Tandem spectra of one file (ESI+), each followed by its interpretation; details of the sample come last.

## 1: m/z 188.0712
106.0378 82
118.0652 130 C8H8N+ (loss of C3H2O2)
128.9510 116
143.0735 240 C10H9N+•
144.0813 178 C10H10N+ (loss of CO2)
146.0134 79
146.0596 550 C9H8NO+ (loss of C2H2O)
164.9408 121
165.0089 90
188.0712 999 C11H10NO2+ precursor
Result: Composition C11H10NO2+; not identified further. Elutes at 2.1 min.

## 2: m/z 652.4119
89.0599 150 C4H9O2+
103.0369 35
133.0870 190
177.1139 127 C11H15NO+•
635.3801 301 C28H59O15+ (loss of NH3)
636.3923 70
637.3808 46
649.3644 70
650.3788 33
652.4108 999 C28H62NO15+ precursor
Result: Composition C28H62NO15+; not identified further. Likely class: Organooxygen compounds. Elutes at 3.3 min.

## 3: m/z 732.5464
85.1011 35 C6H13+
87.0457 27
89.0599 199 C4H9O2+
117.0904 27 C6H13O2+
133.0875 278
169.1921 30
177.1109 46 C8H17O4+
715.5144 126 C36H75O13+ (loss of NH3)
716.5272 48
732.5473 999 C36H78NO13+ precursor
Result: Composition C36H78NO13+; not identified further. Likely class: Organooxygen compounds. Elutes at 6.6 min.

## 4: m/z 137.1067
95.0630 63
96.0804 103 C6H10N+ (loss of C2H3N)
109.0763 79 C6H9N2+ (loss of C2H4)
121.0396 67
122.0846 119 C7H10N2+•
137.1061 999 C8H13N2+ precursor
Result: Composition C8H13N2+; not identified further. Elutes at 9.5 min.

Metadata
Species: Homo sapiens
Acquired on: maXis impact HD
This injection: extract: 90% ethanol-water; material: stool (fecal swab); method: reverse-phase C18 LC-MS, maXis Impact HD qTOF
Dataset: American Gut Phase 1 - Metabolomics
Tags: human, stool, fecal, metabolome
